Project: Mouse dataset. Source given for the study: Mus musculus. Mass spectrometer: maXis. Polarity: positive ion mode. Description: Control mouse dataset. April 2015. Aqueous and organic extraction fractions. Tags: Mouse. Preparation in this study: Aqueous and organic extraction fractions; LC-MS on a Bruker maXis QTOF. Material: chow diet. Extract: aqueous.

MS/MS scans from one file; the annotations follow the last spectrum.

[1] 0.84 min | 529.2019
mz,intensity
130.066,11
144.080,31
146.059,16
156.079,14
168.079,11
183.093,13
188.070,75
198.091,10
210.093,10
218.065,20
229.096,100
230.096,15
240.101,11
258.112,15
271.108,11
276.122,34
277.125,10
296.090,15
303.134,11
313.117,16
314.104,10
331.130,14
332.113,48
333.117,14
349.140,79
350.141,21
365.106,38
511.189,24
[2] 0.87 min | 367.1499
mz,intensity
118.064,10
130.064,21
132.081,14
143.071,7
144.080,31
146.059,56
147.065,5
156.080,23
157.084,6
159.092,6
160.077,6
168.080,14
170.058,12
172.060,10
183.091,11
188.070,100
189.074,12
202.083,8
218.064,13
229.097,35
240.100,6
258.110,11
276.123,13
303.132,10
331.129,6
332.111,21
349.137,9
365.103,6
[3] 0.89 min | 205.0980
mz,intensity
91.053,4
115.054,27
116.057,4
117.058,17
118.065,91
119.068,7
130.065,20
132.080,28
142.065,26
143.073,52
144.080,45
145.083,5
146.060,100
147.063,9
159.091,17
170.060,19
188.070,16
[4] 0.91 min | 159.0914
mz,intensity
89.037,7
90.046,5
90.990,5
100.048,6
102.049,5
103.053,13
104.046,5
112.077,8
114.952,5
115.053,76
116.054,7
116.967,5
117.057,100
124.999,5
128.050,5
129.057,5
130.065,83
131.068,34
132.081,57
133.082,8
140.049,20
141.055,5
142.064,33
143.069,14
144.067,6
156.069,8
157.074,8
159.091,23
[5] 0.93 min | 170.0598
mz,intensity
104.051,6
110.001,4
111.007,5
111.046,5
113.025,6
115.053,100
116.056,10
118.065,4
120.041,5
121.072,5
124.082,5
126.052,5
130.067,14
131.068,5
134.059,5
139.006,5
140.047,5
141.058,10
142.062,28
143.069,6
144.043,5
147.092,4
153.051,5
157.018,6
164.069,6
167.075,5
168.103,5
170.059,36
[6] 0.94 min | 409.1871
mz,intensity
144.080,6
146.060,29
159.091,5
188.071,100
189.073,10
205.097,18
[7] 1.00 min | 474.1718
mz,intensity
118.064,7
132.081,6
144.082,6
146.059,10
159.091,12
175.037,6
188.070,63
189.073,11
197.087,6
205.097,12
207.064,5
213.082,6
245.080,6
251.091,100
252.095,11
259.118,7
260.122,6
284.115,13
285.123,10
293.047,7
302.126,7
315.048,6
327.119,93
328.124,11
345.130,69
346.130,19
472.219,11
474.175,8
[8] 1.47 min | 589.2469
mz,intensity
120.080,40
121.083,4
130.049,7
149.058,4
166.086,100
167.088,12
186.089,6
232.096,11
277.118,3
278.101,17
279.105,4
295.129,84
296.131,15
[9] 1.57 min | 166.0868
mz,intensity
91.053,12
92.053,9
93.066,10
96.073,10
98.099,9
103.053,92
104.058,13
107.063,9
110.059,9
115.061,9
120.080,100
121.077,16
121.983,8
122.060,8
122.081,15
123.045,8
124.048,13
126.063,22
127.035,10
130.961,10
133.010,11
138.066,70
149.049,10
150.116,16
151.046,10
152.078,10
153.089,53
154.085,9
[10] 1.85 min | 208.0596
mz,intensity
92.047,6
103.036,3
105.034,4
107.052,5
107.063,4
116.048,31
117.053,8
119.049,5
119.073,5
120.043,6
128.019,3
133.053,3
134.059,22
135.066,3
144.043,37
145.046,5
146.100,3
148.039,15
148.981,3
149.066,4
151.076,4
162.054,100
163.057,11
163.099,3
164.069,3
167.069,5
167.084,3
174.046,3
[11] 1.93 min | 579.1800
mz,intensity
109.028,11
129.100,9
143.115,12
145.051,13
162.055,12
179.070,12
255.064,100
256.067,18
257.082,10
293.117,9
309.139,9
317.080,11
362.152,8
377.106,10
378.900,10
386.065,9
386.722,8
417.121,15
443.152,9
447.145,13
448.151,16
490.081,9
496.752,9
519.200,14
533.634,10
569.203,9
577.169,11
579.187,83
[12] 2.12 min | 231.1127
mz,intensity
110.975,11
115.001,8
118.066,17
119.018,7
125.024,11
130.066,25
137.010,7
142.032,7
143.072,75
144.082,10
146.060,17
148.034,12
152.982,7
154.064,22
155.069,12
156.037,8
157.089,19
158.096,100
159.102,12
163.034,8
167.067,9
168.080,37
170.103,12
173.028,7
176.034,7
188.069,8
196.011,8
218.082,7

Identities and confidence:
1 (529.2019): Ion C23H33N2O12+, likely [M+H]+ of C23H32N2O12; structure open. Estimated probability 0.98.
Peaks:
511.189: C23H31N2O11+ (loss of H2O)
365.106: C14H21O11+
349.140: C17H21N2O6+
332.113: C17H18NO6+
296.090: C14H16O7+•
276.122: C15H18NO4+
271.108: C15H15N2O3+
258.112: C15H16NO3+
240.101: C15H14NO2+
230.096: C17H12N+
229.096: C13H13N2O2+
218.065: C8H12NO6+
198.091: C13H12NO+
188.070: C11H10NO2+
168.079: C9H12O3+•
156.079: C11H10N+
146.059: C9H8NO+
144.080: C10H10N+
130.066: C9H8N+
2 (367.1499): Formula C17H22N2O7, ion [M+H]+. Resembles 1-beta-D-Glucopyranosyl-L-tryptophan (NC(Cc1cn(C2OC(CO)C(O)C(O)C2O)c2ccccc12)C(=O)O) but not peak for peak; possibly an isomer.
Peaks:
332.111: C17H18NO6+ (loss of H2O + NH3)
303.132: C16H19N2O4+ (loss of CH2O2 + H2O)
276.123: C15H18NO4+ (loss of C2H5NO3)
258.110: C15H16NO3+
240.100: C15H14NO2+
229.097: C13H13N2O2+
218.064: C8H12NO6+
188.070: C11H10NO2+
183.091: C12H11N2+
172.060: C7H10NO4+
170.058: C11H8NO+
168.080: C12H10N+
159.092: C10H11N2+
156.080: C11H10N+
146.059: C9H8NO+
144.080: C10H10N+
132.081: C9H10N+
130.064: C9H8N+
118.064: C8H8N+
3 (205.0980): Level 2: Tryptophan | C11H12N2O2 | [M+H]+ | NC(Cc1c[nH]c2ccccc12)C(=O)O A positional isomer or stereoisomer could give the same spectrum.
Peaks:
188.070: C11H10NO2+ (loss of NH3)
170.060: C11H8NO+ (loss of H2O + NH3)
159.091: C10H11N2+ tryptophan immonium
146.060: C9H8NO+ (loss of C2H5NO)
144.080: C10H10N+ (loss of CH3NO2)
143.073: C10H9N+•
142.065: C10H8N+ (loss of CH5NO2)
132.080: C9H10N+ (*Cc1c[nH]c2ccccc12)
130.065: C9H8N+ indolylmethyl (quinolinium)
118.065: C8H8N+ (*c1c[nH]c2ccccc12)
117.058: C8H7N+•
115.054: C9H7+ (loss of C2H6N2O2)
91.053: C7H7+
4 (159.0914): Ion formula C10H11N2+; adduct and structure open. Likely class: Indoles and derivatives. Co-elutes with 3, which gives this ion as a fragment: possibly formed in the source.
Peaks:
159.091: precursor
142.064: C10H8N+ (loss of NH3)
132.081: C9H10N+ (loss of HCN)
130.065: C9H8N+ (loss of CH3N)
128.050: C9H6N+ (loss of CH5N)
117.057: C8H7N+•
115.053: C9H7+ (loss of CH4N2)
103.053: C8H7+ (loss of C2H4N2)
5 (170.0598): Ion formula C11H8NO+; adduct and structure open. Estimated probability 0.98.
Peaks:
170.059: precursor
144.043: C9H6NO+ (loss of C2H2)
115.053: C9H7+ (loss of C2HNO)
6 (409.1871): Ion formula C22H25N4O4+; adduct and structure open. Likely class: Indoles and derivatives.
Peaks:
205.097: C11H13N2O2+
188.071: C11H10NO2+
159.091: C10H11N2+
146.060: C9H8NO+
144.080: C10H10N+
Ranked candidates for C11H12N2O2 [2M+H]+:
Tryptophan, NC(Cc1c[nH]c2ccccc12)C(=O)O (0.30)
not listed (0.70)
7 (474.1718): Ion C20H24N7O7+, likely [M+H]+ of C20H23N7O7; structure open. Likely class: Carboxylic acids and derivatives.
Peaks:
474.175: precursor
346.130: C19H16N5O2+
345.130: C15H17N6O4+
285.123: C16H17N2O3+
213.082: C4H13N4O6+
207.064: C11H11O4+
205.097: C11H13N2O2+
197.087: C4H13N4O5+
188.070: C11H10NO2+
175.037: C10H7O3+
159.091: C10H11N2+
146.059: C9H8NO+
132.081: C9H10N+
118.064: C8H8N+
Ranked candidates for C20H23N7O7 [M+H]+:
Folinic acid, Nc1nc(=O)c2c([nH]1)NCC(CNc1ccc(C(=O)NC(CCC(=O)O)C(=O)O)cc1)N2C=O (0.48)
CN1C(=O)c2nc(N)nc(=O)n2CC1CNc1ccc(C(=O)NC(CCC(=O)O)C(=O)O)cc1 (0.22)
10-Formyltetrahydrofolate, Nc1nc2c(c(=O)[nH]1)NC(CN(C=O)c1ccc(C(=O)NC(CCC(=O)O)C(=O)O)cc1)CN2 (0.08)
Nc1nc(O)c2c(n1)NC(CNc1ccc(C(=O)NC(CCC(=O)O)C(=O)O)cc1)CN2C=O (0.07)
not listed (0.15)
8 (589.2469): Ion formula C28H37N4O10+; adduct and structure open.
Peaks:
295.129: C14H19N2O5+
278.101: C14H16NO5+
232.096: C13H14NO3+
166.086: C9H12NO2+
130.049: C5H8NO3+
120.080: C8H10N+
9 (166.0868): Ion C9H12NO2+, likely [M+H]+ of C9H11NO2; structure open.
Peaks:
138.066: C8H10O2+•
123.045: C7H7O2+ (loss of C2H5N)
122.060: C7H8NO+ (loss of C2H4O)
120.080: C8H10N+ (loss of CH2O2)
110.059: C6H8NO+ (loss of C3H4O)
103.053: C8H7+ (loss of CH5NO2)
91.053: C7H7+ (loss of C2H5NO2)
Ranked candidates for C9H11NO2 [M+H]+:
Phenylalanine, NC(Cc1ccccc1)C(=O)O (0.26)
not listed (0.74)
10 (208.0596): Ion C10H10NO4+, likely [M+H]+ of C10H9NO4; structure open. Likely class: Indoles and derivatives.
Peaks:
162.054: C9H8NO2+ (loss of CH2O2)
148.039: C8H6NO2+ (loss of C2H4O2)
144.043: C9H6NO+ (loss of CH2O2 + H2O)
134.059: C8H8NO+ (loss of C2H2O3)
120.043: C7H6NO+ (loss of C3H4O3)
119.049: C8H7O+ (loss of C2H3NO3)
116.048: C8H6N+ (loss of C2H4O4)
Ranked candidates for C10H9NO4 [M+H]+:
2-(7-hydroxy-2-oxo-1,3-dihydroindol-3-yl)acetic acid, O=C(O)CC1C(=O)Nc2c(O)cccc21 (0.14)
2-(6-hydroxy-2-oxo-1,3-dihydroindol-3-yl)acetic acid, O=C(O)CC1C(=O)Nc2cc(O)ccc21 (0.05)
2-(5-hydroxy-2-oxo-1,3-dihydroindol-3-yl)acetic acid, O=C(O)CC1C(=O)Nc2ccc(O)cc21 (in silico) (0.03)
not listed (0.78)
11 (579.1800): Unassigned.
12 (231.1127): Formula C13H14N2O2, ion [M+H]+. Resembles Tetrahydroharman-3-carboxylic acid (CC1NC(C(=O)O)Cc2c1[nH]c1ccccc21) but not peak for peak; possibly an isomer. Class: Alkaloids and derivatives / Harmala alkaloids.
Peaks:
188.069: C11H10NO2+ (loss of C2H5N)
168.080: C12H10N+ (loss of CH5NO2)
158.096: C11H12N+ (loss of C2H3NO2)
157.089: C11H11N+•
154.064: C11H8N+ (loss of C2H7NO2)
146.060: C9H8NO+ (loss of C4H7NO)
143.072: C10H9N+•
130.066: C9H8N+
118.066: C8H8N+
